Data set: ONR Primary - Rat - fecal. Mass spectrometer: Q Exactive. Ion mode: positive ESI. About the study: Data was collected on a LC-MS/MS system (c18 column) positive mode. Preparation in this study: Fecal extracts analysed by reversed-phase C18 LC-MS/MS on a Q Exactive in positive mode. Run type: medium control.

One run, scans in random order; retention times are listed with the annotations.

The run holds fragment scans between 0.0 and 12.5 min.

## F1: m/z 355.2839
81.0701(100) <C6H9+>
95.0855(100) <C7H11+>
355.2851(82) <C21H39O4+ (precursor)>
83.0856(74) <C6H11+>
109.1011(71) <C8H13+>
69.0702(61) <C5H9+>
67.0546(59) <C5H7+>
97.1013(52) <C7H13+>
71.0858(39) <C5H11+>
57.0704(37) <C4H9+>
55.0547(32) <C4H7+>
245.2259(29) <C18H29+>
123.1171(26) <C9H15+>
133.1012(25) <C10H13+>
263.2367(23) <C18H31O+>
121.1013(23) <C9H13+>
107.0855(22) <C8H11+>
135.1167(22) <C10H15+>
163.1482(21) <C12H19+>
93.0700(20) <C7H9+>
85.1013(20) <C6H13+>
91.0573(19)
What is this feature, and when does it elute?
Composition C21H39O4+; not identified further. Retention time: 6.8 min.

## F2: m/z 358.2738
253.1950(100) <C19H25+>
313.2157(39) <C21H29O2+>
317.2087(26)
211.1482(14) <C16H19+>
254.1983(10)
281.1897(7) <C20H25O+>
159.1170(6) <C12H15+>
314.2179(4)
197.1331(4)
155.0855(4)
173.1327(3)
95.0855(3)
318.2122(2)
358.2766(2) <C23H36NO2+ (precursor)>
133.1009(2)
169.1015(2)
183.1165(2)
185.1325(1)
81.0701(1)
Identity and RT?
Composition C23H36NO2+; not identified further. This ion alone may not settle the call. Retention time: 6.7 min.

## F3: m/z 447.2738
383.2579(100) <C25H35O3+>
401.2674(39) <C25H37O4+>
271.1687(28) <C18H23O2+>
173.0602(26) <C11H9O2+>
447.2708(11) <C26H39O6+ (precursor)>
159.0441(10) <C10H7O2+>
365.2483(5) <C25H33O2+>
402.2719(5)
384.2607(5)
147.0439(5) <C9H7O2+>
109.1010(5) <C8H13+>
187.0753(4)
81.0702(3)
95.0859(3)
107.0859(3)
143.0856(3)
163.1116(3)
283.9460(2)
355.2652(2)
185.1343(2)
223.1499(2)
423.8651(2)
Identity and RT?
Ion C26H39O6+, likely [M+H]+ of C26H38O6; structure open. Retention time: 6.7 min.
Possible structures for C26H38O6 [M+H]+ (probability): CC(C)(CCCCc1ccc(CCc2ccc(CCCCC(C)(C)C(=O)O)o2)o1)C(=O)O, p=0.29; O=C(O)C1(CCCCCCc2cc(O)c(O)cc2CCCCCCC2(C(=O)O)CC2)CC1, p=0.05; O=C(O)C1(CCCCCCc2cc(CCCCCCC3(C(=O)O)CC3)c(O)cc2O)CC1, p=0.04; CC(C)(CCCCCC(=O)c1ccc(C(=O)CCCCCC(C)(C)C(=O)O)cc1)C(=O)O (in silico), p=0.04; something else, p=0.58

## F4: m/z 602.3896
109.1011(100) <C8H13+>
67.0546(47) <C5H7+>
413.2542(40) <C22H37O7+>
173.1178(37) <C9H17O3+>
229.1437(32) <C12H21O4+>
383.2423(31) <C21H35O6+>
395.2426(20) <C22H35O6+>
125.0961(18) <C8H13O+>
227.1287(16) <C12H19O4+>
121.1011(12) <C9H13+>
81.0701(10) <C6H9+>
95.0856(8) <C7H11+>
139.1123(8) <C9H15O+>
155.1069(8) <C9H15O2+>
137.0960(8) <C9H13O+>
119.0856(8) <C9H11+>
71.0494(7) <C4H7O+>
107.0859(7) <C8H11+>
93.0696(7) <C7H9+>
189.1115(7) <C9H17O4+>
105.0698(7) <C8H9+>
535.3135(6)
Identity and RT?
Ion C31H56NO10+, likely [M+NH4]+ of C31H52O10; structure open. Retention time: 6.4 min.

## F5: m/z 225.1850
225.1847(100) <C14H25O2+ (precursor)>
141.0910(39) <C8H13O2+>
95.0855(28) <C7H11+>
109.1012(18) <C8H13+>
71.0857(17) <C5H11+>
123.1167(14) <C9H15+>
81.0701(14) <C6H9+>
67.0546(12) <C5H7+>
99.0803(9) <C6H11O+>
184.8887(8)
69.0701(7) <C5H9+>
55.0546(6) <C4H7+>
57.0703(6) <C4H9+>
91.0543(4) <C7H7+>
97.1010(4) <C7H13+>
83.0856(3) <C6H11+>
155.1068(3) <C9H15O2+>
183.1169(3)
207.1736(3) <C14H23O+>
169.1213(2) <C10H17O2+>
71.0494(2) <C4H7O+>
151.1117(2) <C10H15O+>
Annotation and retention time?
Composition C14H25O2+; not identified further. Retention time: 6.7 min.

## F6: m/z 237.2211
237.2212(100) <C16H29O+ (precursor)>
71.0858(69) <C5H11+>
57.0704(64) <C4H9+>
81.0701(46) <C6H9+>
141.1273(34) <C9H17O+>
67.0546(28) <C5H7+>
167.1069(18)
123.1168(15) <C9H15+>
95.0854(14) <C7H11+>
121.1010(13) <C9H13+>
107.0854(11) <C8H11+>
93.0701(9) <C7H9+>
79.0544(8) <C6H7+>
55.0547(4) <C4H7+>
135.1167(4) <C10H15+>
109.1013(4) <C8H13+>
97.1013(4) <C7H13+>
69.0701(3) <C5H9+>
83.0857(2)
97.0646(2)
85.0649(2)
72.0343(2)
Which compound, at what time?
Composition C16H29O+; not identified further. Retention time: 7.2 min.

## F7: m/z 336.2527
301.2158(100) <C20H29O2+>
123.1168(38) <C9H15+>
109.1012(27) <C8H13+>
255.2107(21) <C19H27+>
125.0961(14) <C8H13O+>
273.2211(13)
302.2191(12)
193.1223(9) <C12H17O2+>
147.1167(9) <C11H15+>
151.1117(9) <C10H15O+>
173.1321(8) <C13H17+>
133.1011(8) <C10H13+>
135.1169(6) <C10H15+>
199.1481(5)
217.1225(4)
81.0700(4) <C6H9+>
159.1168(4) <C12H15+>
95.0855(4) <C7H11+>
67.0545(3)
95.0493(3)
121.1012(3) <C9H13+>
179.1067(3) <C11H15O2+>
Annotation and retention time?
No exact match. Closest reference: 6-acetyloxy-7-ethenyl-1,4a,7-trimethyl-3,4,4b,5,6,8,10,10a-octahydro-2H-phenanthrene-1-carboxylic acid, C=CC1(C)CC2=CCC3C(C)(C(=O)O)CCCC3(C)C2CC1OC(C)=O ([M+NH4]+ 378.2639), shifted by -42.0106 (-C2H2O). (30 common, 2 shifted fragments) That gives C20H30O3 ([M+NH4]+). The scaffold is a hypothesis. Retention time: 6.5 min.

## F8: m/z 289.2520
289.2513(100) <C20H33O+ (precursor)>
109.1013(96) <C8H13+>
243.2109(90) <C18H27+>
95.0854(88) <C7H11+>
271.2060(81)
81.0701(78) <C6H9+>
121.1011(75) <C9H13+>
147.1166(70) <C11H15+>
135.1169(69) <C10H15+>
123.1168(66) <C9H15+>
161.1328(65) <C12H17+>
173.1323(63) <C13H17+>
107.0854(62) <C8H11+>
133.1011(60) <C10H13+>
159.1168(57) <C12H15+>
271.2400(57)
145.1015(56) <C11H13+>
105.0701(54) <C8H9+>
119.0855(50) <C9H11+>
131.0856(41) <C10H11+>
93.0699(41) <C7H9+>
85.0649(40) <C5H9O+>
Which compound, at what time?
Composition C20H33O+; not identified further. Retention time: 6.6 min.

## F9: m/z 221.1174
221.1172(100) <C13H17O3+ (precursor)>
137.0962(29) <C9H13O+>
165.0550(17) <C9H9O3+>
163.0755(11) <C10H11O2+>
179.0704(11) <C10H11O3+>
203.1066(11) <C13H15O2+>
131.0495(10) <C9H7O+>
137.0601(9) <C8H9O2+>
95.0855(9) <C7H11+>
59.0496(8) <C3H7O+>
93.0700(8) <C7H9+>
81.0698(8) <C6H9+>
161.1328(8)
119.0857(7) <C9H11+>
107.0854(7) <C8H11+>
97.0649(6) <C6H9O+>
203.1796(6)
105.0698(5) <C8H9+>
147.1169(5) <C11H15+>
171.0808(5) <C12H11O+>
175.1483(5)
148.0518(5) <C9H8O2+•>
Which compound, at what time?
Formula only (level 4): ion C13H17O3+; adduct uncertain. Retention time: 6.6 min.

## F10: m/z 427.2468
127.0390(100) <C6H7O3+>
301.2158(53) <C20H29O2+>
299.1628(21)
121.1013(20) <C9H13+>
255.2108(16) <C19H27+>
133.1011(11) <C10H13+>
427.2473(11) <C26H35O5+ (precursor)>
147.1169(11) <C11H15+>
109.1011(10) <C8H13+>
95.0855(9) <C7H11+>
135.1169(8) <C10H15+>
107.0853(8) <C8H11+>
159.1168(5) <C12H15+>
131.0851(5) <C10H11+>
381.2409(4)
101.0234(4) <C4H5O3+>
363.2321(4)
171.1162(3)
302.2189(3)
173.1319(3)
81.0701(3)
197.1309(3)
Which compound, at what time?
Ion formula probably C26H35O5+. Retention time: 6.5 min.

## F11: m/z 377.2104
91.0543(100) <C7H7+>
69.0702(82) <C5H9+>
239.1063(72) <C16H15O2+>
139.1116(49) <C9H15O+>
277.1213(40) <C19H17O2+>
286.1561(26) <C18H22O3+•>
83.0858(25) <C6H11+>
109.1013(22) <C8H13+>
251.1070(21) <C17H15O2+>
243.1018(20) <C15H15O3+>
81.0700(20) <C6H9+>
137.0598(12) <C8H9O2+>
105.0700(12) <C8H9+>
95.0858(12) <C7H11+>
215.1432(11) <C15H19O+>
55.0548(11) <C4H7+>
263.1076(10)
187.0752(10) <C12H11O2+>
213.0920(10) <C14H13O2+>
71.0495(10) <C4H7O+>
67.0548(10) <C5H7+>
93.0700(9) <C7H9+>
What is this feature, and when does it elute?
Composition C25H29O3+; not identified further. Retention time: 6.5 min.

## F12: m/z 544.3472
95.0855(100) <C7H11+>
369.2276(72) <C20H33O6+>
109.1012(69) <C8H13+>
355.2119(66) <C19H31O6+>
81.0701(43) <C6H9+>
67.0545(38) <C5H7+>
383.2431(16) <C21H35O6+>
159.1015(15) <C8H15O3+>
173.1175(14) <C9H17O3+>
155.1062(7) <C9H15O2+>
137.0962(6) <C9H13O+>
227.1285(6) <C12H19O4+>
97.1014(6) <C7H13+>
369.2708(6)
107.0855(6) <C8H11+>
370.2311(5)
322.2080(5)
125.0962(5) <C8H13O+>
111.0804(5) <C7H11O+>
147.1172(5) <C11H15+>
79.0548(5) <C6H7+>
356.2170(4)
What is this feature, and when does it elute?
Ion C28H50NO9+, likely [M+NH4]+ of C28H46O9; structure open. Likely class: Glycerolipids. Retention time: 6.4 min.

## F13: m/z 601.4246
301.2155(100) <C20H29O2+>
121.1013(44) <C9H13+>
147.1166(22) <C11H15+>
133.1008(17) <C10H13+>
255.2107(16) <C19H27+>
135.1168(15) <C10H15+>
107.0857(13) <C8H11+>
302.2194(11)
109.1013(10) <C8H13+>
167.1067(9) <C10H15O2+>
145.1010(5) <C11H13+>
173.1327(5) <C13H17+>
81.0699(4) <C6H9+>
95.0857(3)
105.0697(3)
89.0212(3)
139.1115(3)
598.6608(2)
125.0272(2)
81.9393(2)
51.9408(2)
119.0854(2)
Identity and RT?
Composition C40H57O4+; not identified further. Retention time: 7.3 min.

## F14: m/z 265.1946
223.1481(100) <C17H19+>
265.1949(59) <C20H25+ (precursor)>
181.1013(45) <C14H13+>
243.0527(20)
95.0856(20) <C7H11+>
195.1163(9) <C15H15+>
81.0702(8) <C6H9+>
224.1498(7)
107.0853(6) <C8H11+>
57.0702(6) <C4H9+>
69.0701(5) <C5H9+>
222.1391(5)
71.0858(5) <C5H11+>
148.9037(5)
Which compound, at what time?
Composition C20H25+; not identified further. Retention time: 7.1 min.

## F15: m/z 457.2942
171.1168(100) <C13H15+>
145.1012(42) <C11H13+>
95.0856(31) <C7H11+>
457.2922(22) <C28H41O5+ (precursor)>
109.1013(17) <C8H13+>
253.1953(17) <C19H25+>
147.1170(9) <C11H15+>
81.0702(8) <C6H9+>
299.2020(7)
183.1179(7)
121.1013(7) <C9H13+>
172.1201(7)
133.1016(7) <C10H13+>
125.0963(6) <C8H13O+>
67.0545(5) <C5H7+>
149.1332(5) <C11H17+>
99.0807(5) <C6H11O+>
113.0965(5) <C7H13O+>
93.0700(4) <C7H9+>
107.0857(4) <C8H11+>
123.1169(4) <C9H15+>
71.0857(4) <C5H11+>
What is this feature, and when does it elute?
Composition C28H41O5+; not identified further. Retention time: 6.4 min.

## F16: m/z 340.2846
109.1009(100) <C8H13+>
95.0856(52) <C7H11+>
67.0546(51) <C5H7+>
137.1327(50) <C10H17+>
123.0805(41) <C8H11O+>
253.1949(37)
137.0600(35) <C8H9O2+>
81.0702(34) <C6H9+>
93.0701(34) <C7H9+>
57.0705(33) <C4H9+>
133.1005(32) <C10H13+>
97.1013(30) <C7H13+>
83.0856(28) <C6H11+>
107.0852(28) <C8H11+>
145.8409(27)
Identity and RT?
Composition C20H38NO3+; not identified further. Likely class: Carboxylic acids and derivatives. Retention time: 6.7 min.

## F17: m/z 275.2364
275.2370(100) <C19H31O+ (precursor)>
257.2266(31) <C19H29+>
81.0701(24) <C6H9+>
57.0704(22) <C4H9+>
107.0854(19) <C8H11+>
95.0856(19) <C7H11+>
135.1166(19) <C10H15+>
121.1006(18) <C9H13+>
93.0698(18) <C7H9+>
133.1013(17) <C10H13+>
71.0859(15) <C5H11+>
145.1015(14) <C11H13+>
131.0855(14) <C10H11+>
159.1169(13) <C12H15+>
109.1012(12) <C8H13+>
173.1329(12) <C13H17+>
141.1275(12) <C9H17O+>
215.1801(12) <C16H23+>
67.0547(11) <C5H7+>
119.0857(10) <C9H11+>
69.0703(10) <C5H9+>
79.0545(9) <C6H7+>
Annotation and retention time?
Composition C19H31O+; not identified further. Retention time: 7.4 min.

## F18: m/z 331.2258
331.2253(100) <C21H31O3+ (precursor)>
271.2054(44) <C19H27O+>
253.1952(22) <C19H25+>
149.0963(21) <C10H13O+>
215.1432(14) <C15H19O+>
175.1113(10) <C12H15O+>
272.2090(9)
197.1320(8) <C15H17+>
109.1011(8) <C8H13+>
285.1849(7) <C19H25O2+>
147.1169(7) <C11H15+>
189.1272(7) <C13H17O+>
313.2155(4) <C21H29O2+>
107.0857(4) <C8H11+>
147.0801(4) <C10H11O+>
123.1164(4) <C9H15+>
211.1484(4) <C16H19+>
121.1008(4) <C9H13+>
161.0963(3) <C11H13O+>
313.1793(3)
145.1017(3) <C11H13+>
187.1116(3)
Which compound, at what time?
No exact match. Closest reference: 7-hydroxy-1,4a-dimethyl-9-oxo-7-propan-2-yl-2,3,4,4b,5,6,10,10a-octahydrophenanthrene-1-carboxylic acid, CC(C)C1(O)C=C2C(=O)CC3C(C)(C(=O)O)CCCC3(C)C2CC1 ([M+H-H2O]+ 317.2111), shifted by +14.0157 (+CH2). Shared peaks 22, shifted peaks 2. Ion formula C21H31O3+. Suggests one more CH2 (methylated form or homolog). Treat the relationship as a lead only. Retention time: 7.2 min.

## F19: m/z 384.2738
109.1012(100) <C8H13+>
342.2126(72)
343.2210(60)
67.0546(41) <C5H7+>
243.2109(27) <C18H27+>
271.2052(26) <C19H27O+>
173.1176(16) <C9H17O3+>
110.1045(12)
341.2104(11)
349.2355(11)
121.1009(10) <C9H13+>
83.0861(10) <C6H11+>
253.1953(10) <C19H25+>
95.0855(9) <C7H11+>
119.0856(8) <C9H11+>
147.1162(8) <C11H15+>
269.2260(8) <C20H29+>
155.1067(7) <C9H15O2+>
307.7903(7)
103.8883(6)
71.0496(6) <C4H7O+>
70.8814(6)
Identity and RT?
Composition C21H38NO5+; not identified further. Retention time: 6.6 min.

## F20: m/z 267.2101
267.2106(100) <C20H27+ (precursor)>
95.0855(25) <C7H11+>
220.9055(24)
225.1276(18)
211.1483(16) <C16H19+>
109.1015(16) <C8H13+>
197.1325(15) <C15H17+>
81.0701(15) <C6H9+>
185.1325(12) <C14H17+>
225.1638(11) <C17H21+>
67.0545(10) <C5H7+>
159.1174(10) <C12H15+>
123.1174(9) <C9H15+>
83.0858(6) <C6H11+>
69.0702(6) <C5H9+>
169.1013(5) <C13H13+>
183.1170(5) <C14H15+>
155.0851(5) <C12H11+>
171.1173(5) <C13H15+>
143.0861(4) <C11H11+>
85.0650(4)
121.1011(4) <C9H13+>
Annotation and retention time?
Composition C20H27+; not identified further. Retention time: 6.8 min.

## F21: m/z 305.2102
305.2094(100) <C19H29O3+ (precursor)>
95.0856(39) <C7H11+>
109.1011(36) <C8H13+>
121.1013(29) <C9H13+>
93.0699(29) <C7H9+>
135.1167(27) <C10H15+>
123.1169(24) <C9H15+>
81.0702(24) <C6H9+>
286.2237(24)
258.2300(24)
107.0855(22) <C8H11+>
161.1319(20) <C12H17+>
69.0702(20) <C5H9+>
67.0547(11) <C5H7+>
287.2010(11) <C19H27O2+>
193.1225(10) <C12H17O2+>
119.0855(10) <C9H11+>
133.1012(10) <C10H13+>
245.1896(10) <C17H25O+>
79.0546(10) <C6H7+>
147.1166(9) <C11H15+>
259.2045(9)
Which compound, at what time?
Composition C19H29O3+; not identified further. This ion alone may not settle the call. Retention time: 6.4 min.
